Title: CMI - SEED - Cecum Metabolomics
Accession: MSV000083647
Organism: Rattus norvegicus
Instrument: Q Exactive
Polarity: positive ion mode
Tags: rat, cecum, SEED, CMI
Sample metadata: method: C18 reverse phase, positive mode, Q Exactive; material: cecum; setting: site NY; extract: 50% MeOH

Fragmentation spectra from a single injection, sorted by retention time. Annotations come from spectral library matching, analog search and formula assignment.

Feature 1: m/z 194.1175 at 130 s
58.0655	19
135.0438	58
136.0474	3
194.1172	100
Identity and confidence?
Fragments: 135.0438 C8H7O2+, 58.0655 C3H8N+. Ion C11H16NO2+, likely [M+H]+ of C11H15NO2; structure open. (p = 0.91).
Structure candidates for C11H15NO2 [M+H]+, most likely first: 1,3-Benzodioxolylbutanamine, CCC(N)Cc1ccc2c(c1)OCO2, p=0.22; 3-[[ethyl(methyl)amino]methyl]benzoic acid, CCN(C)Cc1cccc(C(=O)O)c1, p=0.05; something else, p=0.73

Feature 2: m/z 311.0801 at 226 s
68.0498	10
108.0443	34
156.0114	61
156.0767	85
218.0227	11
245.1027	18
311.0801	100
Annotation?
Peaks explained: 245.1027 C12H13N4O2+, 218.0227 C6H8N3O4S+, 156.0767 C6H10N3O2+, 156.0114 C6H6NO2S+, 108.0443 C6H6NO+. Sulfadimethoxine, C12H14N4O4S, [M+H]+, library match (level 2). SMILES COc1cc(NS(=O)(=O)c2ccc(N)cc2)nc(OC)n1

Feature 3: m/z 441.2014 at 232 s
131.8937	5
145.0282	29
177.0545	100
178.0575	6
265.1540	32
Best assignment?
Assigned ions: 265.1540 C14H21N2O3+, 177.0545 C10H9O3+, 145.0282 C9H5O2+. C24H28N2O6, seen as [M+H]+; assigned to Diferuloyl putrescine, COc1cc(C=CC(=O)NCCCCNC(=O)C=Cc2ccc(O)c(OC)c2)ccc1O. Class: Cinnamic acids and derivatives. (p = 0.93).
Structure candidates for C24H28N2O6 [M+H]+, most likely first: Diferuloyl putrescine, COc1cc(C=CC(=O)NCCCCNC(=O)C=Cc2ccc(O)c(OC)c2)ccc1O, p=0.93; something else, p=0.07

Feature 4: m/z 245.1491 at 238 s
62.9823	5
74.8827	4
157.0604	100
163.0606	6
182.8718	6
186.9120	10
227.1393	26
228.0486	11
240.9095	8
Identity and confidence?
Composition C11H21N2O4+; not identified further. This ion alone may not settle the call. (p = 0.96)

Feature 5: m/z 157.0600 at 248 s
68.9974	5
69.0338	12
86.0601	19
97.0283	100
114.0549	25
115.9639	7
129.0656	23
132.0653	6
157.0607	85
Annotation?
Peaks explained: 129.0656 C5H9N2O2+, 114.0549 C5H8NO2+, 97.0283 C5H5O2+, 86.0601 C4H8NO+, 69.0338 C4H5O+, 68.9974 C3HO2+. Composition C6H9N2O3+; not identified further. Class: Diazines. Possibly formed in the source. (p = 1.00)

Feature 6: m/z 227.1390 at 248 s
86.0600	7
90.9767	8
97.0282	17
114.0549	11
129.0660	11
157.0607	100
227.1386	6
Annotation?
Assigned ions: 157.0607 C6H9N2O3+, 129.0660 C5H9N2O2+, 114.0549 C5H8NO2+, 97.0282 C5H5O2+, 86.0600 C4H8NO+. Ion C11H19N2O3+, likely [M+H]+ of C11H18N2O3; structure open. Class: Azolidines. (p = 1.00).
Structure candidates for C11H18N2O3 [M+H]+, most likely first: pentobarbital, CCCC(C)C1(CC)C(=O)NC(=O)NC1=O, p=0.30; 5-ethyl-5-pentan-3-yl-1,3-diazinane-2,4,6-trione, CCC(CC)C1(CC)C(=O)NC(=O)NC1=O, p=0.07; Amobarbital, CCC1(CCC(C)C)C(=O)N=C(O)NC1=O, p=0.04; 5-ethyl-5-(2-methylbutan-2-yl)-1,3-diazinane-2,4,6-trione, CCC(C)(C)C1(CC)C(=O)NC(=O)NC1=O, p=0.03; something else, p=0.56

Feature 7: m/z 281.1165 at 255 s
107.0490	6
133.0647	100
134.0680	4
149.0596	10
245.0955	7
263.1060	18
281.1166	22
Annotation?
Fragment formulas: 263.1060 C18H15O2+, 245.0955 C18H13O+, 149.0596 C9H9O2+, 133.0647 C9H9O+. Composition C18H17O3+; not identified further. Class: Furanoid lignans. (p = 0.98).
Structure candidates for C18H18O4 [M+H-H2O]+, most likely first: Enterolactone, O=C1OCC(Cc2cccc(O)c2)C1Cc1cccc(O)c1, p=0.30; something else, p=0.70

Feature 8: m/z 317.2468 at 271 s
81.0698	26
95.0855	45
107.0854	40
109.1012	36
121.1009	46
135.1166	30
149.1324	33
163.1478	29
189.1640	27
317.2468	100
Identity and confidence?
Assigned ions: 121.1009 C9H13+, 109.1012 C8H13+, 107.0854 C8H11+, 95.0855 C7H11+. Composition C21H33O2+; not identified further. (p = 1.00)

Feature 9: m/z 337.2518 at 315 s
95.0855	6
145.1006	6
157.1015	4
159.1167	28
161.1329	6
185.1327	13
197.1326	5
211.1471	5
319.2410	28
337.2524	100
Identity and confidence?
Assigned ions: 319.2410 C24H31+, 159.1167 C12H15+. Composition C24H33O+; not identified further. Possibly formed in the source. (p = 0.94)

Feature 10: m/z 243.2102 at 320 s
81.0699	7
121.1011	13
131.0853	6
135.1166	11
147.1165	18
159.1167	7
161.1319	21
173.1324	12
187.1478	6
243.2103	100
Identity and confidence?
Fragments: 173.1324 C13H17+, 161.1319 C12H17+, 159.1167 C12H15+, 147.1165 C11H15+, 135.1166 C10H15+, 121.1011 C9H13+. Composition C18H27+; not identified further. (p = 1.00)

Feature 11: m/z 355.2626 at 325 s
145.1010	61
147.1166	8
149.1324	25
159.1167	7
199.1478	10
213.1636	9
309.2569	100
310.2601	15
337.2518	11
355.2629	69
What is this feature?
Peaks explained: 337.2518 C24H33O+, 309.2569 C23H33+, 213.1636 C16H21+, 199.1478 C15H19+, 149.1324 C11H17+, 145.1010 C11H13+. Composition C24H35O2+; not identified further. (p = 1.00)

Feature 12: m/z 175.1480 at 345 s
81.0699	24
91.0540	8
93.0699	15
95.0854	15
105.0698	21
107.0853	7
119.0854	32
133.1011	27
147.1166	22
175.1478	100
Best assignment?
Fragment formulas: 133.1011 C10H13+, 119.0854 C9H11+. Composition C13H19+; not identified further. (p = 1.00)

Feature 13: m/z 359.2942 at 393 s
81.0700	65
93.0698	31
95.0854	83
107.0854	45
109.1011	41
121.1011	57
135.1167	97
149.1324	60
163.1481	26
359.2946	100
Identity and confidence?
Fragments: 149.1324 C11H17+, 135.1167 C10H15+, 121.1011 C9H13+, 107.0854 C8H11+, 95.0854 C7H11+, 81.0700 C6H9+. Putatively Lithocholic acid (C24H40O3, [M+H-H2O]+): CC(CCC(=O)O)C1CCC2C3CCC4CC(O)CCC4(C)C3CCC12C

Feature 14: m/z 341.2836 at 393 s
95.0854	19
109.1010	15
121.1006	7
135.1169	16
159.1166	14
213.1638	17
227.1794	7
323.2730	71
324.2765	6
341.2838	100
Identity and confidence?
Fragments: 323.2730 C24H35+, 213.1638 C16H21+, 135.1169 C10H15+, 95.0854 C7H11+. Composition C24H37O+; not identified further. Class: Steroids and steroid derivatives. (p = 1.00)

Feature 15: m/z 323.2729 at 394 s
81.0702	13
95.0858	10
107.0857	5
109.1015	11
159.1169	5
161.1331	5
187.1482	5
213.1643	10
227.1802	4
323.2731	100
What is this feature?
Peaks explained: 213.1643 C16H21+, 109.1015 C8H13+, 81.0702 C6H9+. Composition C24H35+; not identified further. (p = 0.94)

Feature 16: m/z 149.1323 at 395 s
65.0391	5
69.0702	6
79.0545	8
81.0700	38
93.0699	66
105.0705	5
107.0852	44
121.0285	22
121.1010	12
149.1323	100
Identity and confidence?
Composition C11H17+; not identified further. (p = 1.00)

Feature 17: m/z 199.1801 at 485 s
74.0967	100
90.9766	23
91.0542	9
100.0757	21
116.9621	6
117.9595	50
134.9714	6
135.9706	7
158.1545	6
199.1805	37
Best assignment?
Assigned ions: 100.0757 C5H10NO+, 74.0967 C4H12N+. Ion C11H23N2O+, likely [M+H]+ of C11H22N2O; structure open. Class: Organic carbonic acids and derivatives. (p = 0.93).
Structure candidates for C11H22N2O [M+H]+, most likely first: 3-cyclohexyl-1,1-diethylurea, CCN(CC)C(=O)NC1CCCCC1, p=0.38; something else, p=0.62

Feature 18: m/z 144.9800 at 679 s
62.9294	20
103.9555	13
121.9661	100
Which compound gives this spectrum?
Not annotated.

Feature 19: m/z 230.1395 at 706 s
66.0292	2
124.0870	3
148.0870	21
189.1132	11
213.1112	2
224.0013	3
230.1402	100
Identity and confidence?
Peaks explained: 189.1132 C10H13N4+, 148.0870 C8H10N3+, 124.0870 C6H10N3+. Composition C12H16N5+; not identified further. (p = 1.00)
